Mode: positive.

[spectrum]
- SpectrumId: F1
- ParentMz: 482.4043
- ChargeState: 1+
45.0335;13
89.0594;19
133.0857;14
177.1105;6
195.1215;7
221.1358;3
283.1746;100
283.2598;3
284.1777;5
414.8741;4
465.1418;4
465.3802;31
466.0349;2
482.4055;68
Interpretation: C25H56NO7+; most likely C25H52O7 as [M+NH4]+. No structure assigned. Retention 4.0 min.
Peak formulas, by exact mass: m/z 482.4055 precursor; m/z 465.3802 C25H53O7+ (loss of NH3); m/z 283.1746 C12H27O7+ (loss of C13H29N); m/z 195.1215 C8H19O5+; m/z 45.0335 C2H5O+
Structure candidates for C25H52O7 [M+NH4]+, most likely first: CCCCCCCCCCCCCOCCOCCOCCOCCOCCOCCO: 0.20; CCCCCCCCCCCC(C)OCCOCCOCCOCCOCCOCCO (in silico): 0.10; other: 0.70

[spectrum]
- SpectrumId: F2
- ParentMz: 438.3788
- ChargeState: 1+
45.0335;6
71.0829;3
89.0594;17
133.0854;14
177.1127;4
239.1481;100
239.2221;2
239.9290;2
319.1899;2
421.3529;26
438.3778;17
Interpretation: C23H52NO6+; most likely C23H48O6 as [M+NH4]+. No structure assigned. Retention 4.0 min.
Peak formulas, by exact mass: m/z 438.3778 precursor; m/z 421.3529 C23H49O6+ (loss of NH3); m/z 239.1481 C10H23O6+ (loss of C13H29N); m/z 45.0335 C2H5O+
Structure candidates for C23H48O6 [M+NH4]+, most likely first: 2-[2-[2-[2-(2-tridecoxyethoxy)ethoxy]ethoxy]ethoxy]ethanol, CCCCCCCCCCCCCOCCOCCOCCOCCOCCO: 0.20; CCCCCCCCCCCC(C)OCCOCCOCCOCCOCCO (in silico): 0.08; CC(C)CC(C)CCCC(C)CCOCCOCCOCCOCCOCCO: 0.03; other: 0.69

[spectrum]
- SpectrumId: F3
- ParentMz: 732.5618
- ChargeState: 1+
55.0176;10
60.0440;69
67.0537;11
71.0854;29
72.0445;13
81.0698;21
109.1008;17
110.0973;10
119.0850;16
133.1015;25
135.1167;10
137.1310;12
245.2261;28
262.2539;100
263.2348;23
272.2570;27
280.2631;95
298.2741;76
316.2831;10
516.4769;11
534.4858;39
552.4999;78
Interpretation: C40H78NO10+; most likely C40H77NO10 as [M+H]+. No structure assigned. Retention 5.7 min.
Peak formulas, by exact mass: m/z 552.4999 C34H66NO4+ (loss of C6H12O6); m/z 534.4858 C34H64NO3+ (loss of C6H14O7); m/z 316.2831 C18H38NO3+; m/z 298.2741 C18H36NO2+; m/z 280.2631 C18H34NO+; m/z 272.2570 C16H34NO2+; m/z 263.2348 C18H31O+; m/z 262.2539 C18H32N+; m/z 245.2261 C18H29+; m/z 137.1310 C10H17+; m/z 135.1167 C10H15+; m/z 133.1015 C10H13+; m/z 119.0850 C9H11+; m/z 110.0973 C7H12N+; m/z 109.1008 C8H13+; m/z 81.0698 C6H9+; m/z 72.0445 C3H6NO+; m/z 71.0854 C5H11+; m/z 67.0537 C5H7+; m/z 60.0440 C2H6NO+; m/z 55.0176 C3H3O+

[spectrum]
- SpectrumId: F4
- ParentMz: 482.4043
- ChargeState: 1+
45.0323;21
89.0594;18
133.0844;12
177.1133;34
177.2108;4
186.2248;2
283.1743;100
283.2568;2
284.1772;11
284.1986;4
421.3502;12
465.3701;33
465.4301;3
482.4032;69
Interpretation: Ion formula C25H56NO7+; adduct and structure open. Retention 7.7 min.
Peak formulas, by exact mass: m/z 482.4032 precursor; m/z 421.3502 C23H49O6+ (loss of C2H7NO); m/z 283.1743 C12H27O7+ (loss of C13H29N); m/z 45.0323 C2H5O+

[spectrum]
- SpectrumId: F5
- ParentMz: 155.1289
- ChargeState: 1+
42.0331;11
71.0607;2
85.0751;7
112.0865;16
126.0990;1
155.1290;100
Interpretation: C7H15N4+; most likely C7H14N4 as [M+H]+. No structure assigned. Retention 9.8 min.
Peak formulas, by exact mass: m/z 155.1290 precursor; m/z 112.0865 C5H10N3+ (loss of C2H5N); m/z 85.0751 C4H9N2+ (loss of C3H6N2); m/z 71.0607 C3H7N2+ (loss of C4H8N2); m/z 42.0331 C2H4N+ (loss of C5H11N3)
Structure candidates for C7H14N4 [M+H]+, most likely first: 1,3,6,8-tetrazatricyclo[4.3.1.13,8]undecane, C1CN2CN3CN1CN(C2)C3: 0.21; 2-methyl-1,3,5,7-tetrazatricyclo[3.3.1.13,7]decane, CC1N2CN3CN(C2)CN1C3: 0.08; CN1CN2CC(=N)CN(C1)C2 (in silico): 0.04; other: 0.67

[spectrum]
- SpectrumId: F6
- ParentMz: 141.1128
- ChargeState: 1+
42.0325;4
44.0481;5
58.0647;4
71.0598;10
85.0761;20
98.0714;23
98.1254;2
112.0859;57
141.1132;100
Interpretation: C6H12N4, seen as [M+H]+. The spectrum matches Methenamine, C1N2CN3CN1CN(C2)C3 (MSI level 2). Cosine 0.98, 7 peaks. Retention 9.8 min.
Peak formulas, by exact mass: m/z 141.1132 precursor; m/z 112.0859 C5H10N3+ (loss of CH3N); m/z 98.0714 C4H8N3+ (loss of C2H5N); m/z 85.0761 C4H9N2+ (loss of C2H4N2); m/z 71.0598 C3H7N2+ (loss of C3H6N2); m/z 58.0647 C3H8N+ (loss of C3H5N3)

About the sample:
Source: Thapsia garganica
Preparation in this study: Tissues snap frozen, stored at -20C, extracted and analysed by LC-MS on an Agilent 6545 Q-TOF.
Project: Thapsia Chemical Defense
Accession: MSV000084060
